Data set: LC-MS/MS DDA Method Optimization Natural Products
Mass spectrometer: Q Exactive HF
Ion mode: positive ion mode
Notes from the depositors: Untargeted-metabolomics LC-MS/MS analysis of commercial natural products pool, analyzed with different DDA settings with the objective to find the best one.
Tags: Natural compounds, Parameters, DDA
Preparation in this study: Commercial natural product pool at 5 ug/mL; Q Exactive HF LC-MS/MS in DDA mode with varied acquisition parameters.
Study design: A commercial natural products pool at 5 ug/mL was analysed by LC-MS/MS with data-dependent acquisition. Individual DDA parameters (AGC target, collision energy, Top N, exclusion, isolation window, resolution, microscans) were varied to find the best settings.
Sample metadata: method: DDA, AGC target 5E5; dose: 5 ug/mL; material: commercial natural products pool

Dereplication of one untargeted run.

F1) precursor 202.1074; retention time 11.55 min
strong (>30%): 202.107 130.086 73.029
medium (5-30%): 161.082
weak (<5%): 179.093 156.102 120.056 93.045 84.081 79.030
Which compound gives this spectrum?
Ion formula C9H16NO4+; adduct and structure open. Class: Carboxylic acids and derivatives. Estimated probability 0.99.
Annotated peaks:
  m/z 73.029 C3H5O2+
  m/z 130.086 C6H12NO2+ (C3H4O2 lost)
  m/z 202.107 C9H16NO4+ precursor

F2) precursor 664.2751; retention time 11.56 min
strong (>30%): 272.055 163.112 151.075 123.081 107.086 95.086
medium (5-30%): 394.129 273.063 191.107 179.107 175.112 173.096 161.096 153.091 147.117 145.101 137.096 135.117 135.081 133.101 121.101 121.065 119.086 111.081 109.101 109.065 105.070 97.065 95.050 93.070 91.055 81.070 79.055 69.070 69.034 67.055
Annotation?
Ion formula C36H42NO11+; adduct and structure open. Estimated probability 0.93.
Annotated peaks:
  m/z 67.055 C5H7+
  m/z 69.034 C4H5O+
  m/z 69.070 C5H9+
  m/z 79.055 C6H7+
  m/z 81.070 C6H9+
  m/z 91.055 C7H7+
  m/z 93.070 C7H9+
  m/z 95.050 C6H7O+
  m/z 95.086 C7H11+
  m/z 97.065 C6H9O+
  m/z 105.070 C8H9+
  m/z 107.086 C8H11+
  m/z 109.065 C7H9O+
  m/z 109.101 C8H13+
  m/z 111.081 C7H11O+
  m/z 119.086 C9H11+
  m/z 121.065 C8H9O+
  m/z 121.101 C9H13+
  m/z 123.081 C8H11O+
  m/z 133.101 C10H13+
  m/z 135.081 C9H11O+
  m/z 135.117 C10H15+
  m/z 137.096 C9H13O+
  m/z 145.101 C11H13+
  m/z 147.117 C11H15+
  m/z 151.075 C9H11O2+
  m/z 153.091 C9H13O2+
  m/z 161.096 C11H13O+
  m/z 163.112 C11H15O+
  m/z 173.096 C12H13O+
  m/z 175.112 C12H15O+
  m/z 179.107 C11H15O2+
  m/z 191.107 C12H15O2+
  m/z 272.055 C14H10NO5+
  m/z 394.129 C22H20NO6+

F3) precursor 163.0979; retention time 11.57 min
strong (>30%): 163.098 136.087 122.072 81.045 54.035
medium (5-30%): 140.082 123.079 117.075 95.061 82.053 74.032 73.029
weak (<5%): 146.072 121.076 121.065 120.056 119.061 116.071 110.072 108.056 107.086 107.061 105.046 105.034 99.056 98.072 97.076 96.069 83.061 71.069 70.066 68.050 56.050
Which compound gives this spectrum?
Ion formula C8H11N4+; adduct and structure open. Estimated probability 1.00.
Annotated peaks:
  m/z 54.035 C3H4N+
  m/z 81.045 C4H5N2+ (C4H6N2 lost)
  m/z 95.061 C5H7N2+ (C3H4N2 lost)
  m/z 121.076 C7H9N2+ (CH2N2 lost)
  m/z 122.072 C6H8N3+ (C2H3N lost)
  m/z 136.087 C7H10N3+ (HCN lost)
  m/z 146.072 C8H8N3+ (NH3 lost)
  m/z 163.098 C8H11N4+ precursor

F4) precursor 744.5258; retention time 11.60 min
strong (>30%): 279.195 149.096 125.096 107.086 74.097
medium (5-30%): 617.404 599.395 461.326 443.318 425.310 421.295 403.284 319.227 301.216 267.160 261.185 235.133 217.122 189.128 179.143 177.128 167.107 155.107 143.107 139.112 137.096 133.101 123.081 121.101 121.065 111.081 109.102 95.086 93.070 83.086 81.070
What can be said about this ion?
Ion formula C40H74NO11+; adduct and structure open. Estimated probability 0.99.
Annotated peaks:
  m/z 81.070 C6H9+
  m/z 83.086 C6H11+
  m/z 93.070 C7H9+
  m/z 95.086 C7H11+
  m/z 107.086 C8H11+
  m/z 109.102 C8H13+
  m/z 111.081 C7H11O+
  m/z 121.065 C8H9O+
  m/z 121.101 C9H13+
  m/z 123.081 C8H11O+
  m/z 125.096 C8H13O+
  m/z 133.101 C10H13+
  m/z 137.096 C9H13O+
  m/z 139.112 C9H15O+
  m/z 143.107 C8H15O2+
  m/z 149.096 C10H13O+
  m/z 155.107 C9H15O2+
  m/z 167.107 C10H15O2+
  m/z 177.128 C12H17O+
  m/z 179.143 C12H19O+
  m/z 189.128 C13H17O+
  m/z 217.122 C14H17O2+
  m/z 235.133 C14H19O3+
  m/z 261.185 C17H25O2+
  m/z 267.160 C15H23O4+
  m/z 279.195 C17H27O3+
  m/z 301.216 C20H29O2+
  m/z 319.227 C20H31O3+
  m/z 403.284 C25H39O4+
  m/z 421.295 C25H41O5+

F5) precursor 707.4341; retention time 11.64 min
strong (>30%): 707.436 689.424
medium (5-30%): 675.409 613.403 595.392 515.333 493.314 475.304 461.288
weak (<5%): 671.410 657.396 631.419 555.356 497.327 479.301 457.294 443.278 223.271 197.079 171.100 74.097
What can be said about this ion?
C37H64NaO11+; most likely C37H64O11 as [M+Na]+. No structure assigned. Class: Fatty Acyls. Estimated probability 0.96.
Possible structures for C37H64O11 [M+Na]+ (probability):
  CCC1(C2CCC(CC)(C3OC(C4OC(O)(CO)C(C)CC4C)CC3C)O2)CCC2(CC(O)C(C)C(C(C)C(OC)C(C)C(=O)O)O2)O1 (13%)
  CCC(C(=O)O)C(OC)C(C)C1OC2(CCC(C)(C3CCC(CC)(C4OC(C5OC(O)(CO)C(C)CC5C)CC4C)O3)O2)CC(O)C1C (8%)
  CCC1(C2OC(C3OC(O)(CO)C(C)CC3C)CC2C)CCC(C2(C)CCC3(CC(OC)C(C)C(C(C)C(OC)C(C)C(=O)O)O3)O2)O1 (4%)
  something else (75%)
Annotated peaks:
  m/z 443.278 C25H40NaO5+
  m/z 457.294 C26H42NaO5+
  m/z 461.288 C25H42NaO6+
  m/z 475.304 C26H44NaO6+
  m/z 479.301 C27H43O7+
  m/z 493.314 C26H46NaO7+
  m/z 631.419 C35H60NaO8+ (C2H4O3 lost)
  m/z 675.409 C36H60NaO10+ (CH4O lost)
  m/z 689.424 C37H62NaO10+ (H2O lost)
  m/z 707.436 C37H64NaO11+ precursor

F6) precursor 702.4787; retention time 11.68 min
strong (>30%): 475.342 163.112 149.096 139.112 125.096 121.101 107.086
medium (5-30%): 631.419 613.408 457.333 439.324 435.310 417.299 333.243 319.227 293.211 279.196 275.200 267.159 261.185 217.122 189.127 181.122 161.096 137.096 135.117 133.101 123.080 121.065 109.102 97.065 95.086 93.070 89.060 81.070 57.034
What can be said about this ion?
C37H68NO11+; most likely C37H64O11 as [M+NH4]+. No structure assigned. Class: Fatty Acyls. Estimated probability 1.00.
Annotated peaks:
  m/z 57.034 C3H5O+
  m/z 81.070 C6H9+
  m/z 93.070 C7H9+
  m/z 95.086 C7H11+
  m/z 97.065 C6H9O+
  m/z 107.086 C8H11+
  m/z 109.102 C8H13+
  m/z 121.065 C8H9O+
  m/z 121.101 C9H13+
  m/z 123.080 C8H11O+
  m/z 125.096 C8H13O+
  m/z 133.101 C10H13+
  m/z 135.117 C10H15+
  m/z 137.096 C9H13O+
  m/z 139.112 C9H15O+
  m/z 149.096 C10H13O+
  m/z 161.096 C11H13O+
  m/z 163.112 C11H15O+
  m/z 181.122 C11H17O2+
  m/z 189.127 C13H17O+
  m/z 217.122 C14H17O2+
  m/z 261.185 C17H25O2+
  m/z 267.159 C15H23O4+
  m/z 275.200 C18H27O2+
  m/z 279.196 C17H27O3+
  m/z 293.211 C18H29O3+
  m/z 319.227 C20H31O3+
  m/z 333.243 C21H33O3+
  m/z 435.310 C26H43O5+

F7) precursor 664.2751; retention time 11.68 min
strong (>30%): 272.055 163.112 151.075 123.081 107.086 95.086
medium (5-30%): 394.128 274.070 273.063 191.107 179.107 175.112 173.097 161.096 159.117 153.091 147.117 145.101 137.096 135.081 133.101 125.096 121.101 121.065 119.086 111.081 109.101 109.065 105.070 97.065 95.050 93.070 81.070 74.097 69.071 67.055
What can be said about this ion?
Ion formula C36H42NO11+; adduct and structure open. Estimated probability 0.93.
Annotated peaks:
  m/z 67.055 C5H7+
  m/z 69.071 C5H9+
  m/z 74.097 C4H12N+
  m/z 81.070 C6H9+
  m/z 93.070 C7H9+
  m/z 95.050 C6H7O+
  m/z 95.086 C7H11+
  m/z 97.065 C6H9O+
  m/z 105.070 C8H9+
  m/z 107.086 C8H11+
  m/z 109.065 C7H9O+
  m/z 109.101 C8H13+
  m/z 111.081 C7H11O+
  m/z 119.086 C9H11+
  m/z 121.065 C8H9O+
  m/z 121.101 C9H13+
  m/z 123.081 C8H11O+
  m/z 125.096 C8H13O+
  m/z 133.101 C10H13+
  m/z 135.081 C9H11O+
  m/z 137.096 C9H13O+
  m/z 145.101 C11H13+
  m/z 147.117 C11H15+
  m/z 151.075 C9H11O2+
  m/z 153.091 C9H13O2+
  m/z 159.117 C12H15+
  m/z 161.096 C11H13O+
  m/z 163.112 C11H15O+
  m/z 173.097 C12H13O+
  m/z 175.112 C12H15O+
  m/z 179.107 C11H15O2+
  m/z 191.107 C12H15O2+
  m/z 272.055 C14H10NO5+
  m/z 274.070 C14H12NO5+
  m/z 394.128 C22H20NO6+

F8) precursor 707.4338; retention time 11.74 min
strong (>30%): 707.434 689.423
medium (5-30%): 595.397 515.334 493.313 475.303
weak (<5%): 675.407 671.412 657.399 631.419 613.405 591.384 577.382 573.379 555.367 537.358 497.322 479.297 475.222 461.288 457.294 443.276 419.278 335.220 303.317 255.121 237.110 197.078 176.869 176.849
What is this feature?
C37H64NaO11+; most likely C37H64O11 as [M+Na]+. No structure assigned. Class: Fatty Acyls. Estimated probability 1.00.
Possible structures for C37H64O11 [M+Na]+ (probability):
  CCC1(C2CCC(CC)(C3OC(C4OC(O)(CO)C(C)CC4C)CC3C)O2)CCC2(CC(O)C(C)C(C(C)C(OC)C(C)C(=O)O)O2)O1 (13%)
  CCC(C(=O)O)C(OC)C(C)C1OC2(CCC(C)(C3CCC(CC)(C4OC(C5OC(O)(CO)C(C)CC5C)CC4C)O3)O2)CC(O)C1C (8%)
  CCC1(C2OC(C3OC(O)(CO)C(C)CC3C)CC2C)CCC(C2(C)CCC3(CC(OC)C(C)C(C(C)C(OC)C(C)C(=O)O)O3)O2)O1 (4%)
  something else (75%)
Annotated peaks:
  m/z 457.294 C26H42NaO5+
  m/z 475.303 C26H44NaO6+
  m/z 493.313 C26H46NaO7+
  m/z 515.334 C29H48NaO6+
  m/z 631.419 C35H60NaO8+ (C2H4O3 lost)
  m/z 675.407 C36H60NaO10+ (CH4O lost)
  m/z 689.423 C37H62NaO10+ (H2O lost)
  m/z 707.434 C37H64NaO11+ precursor
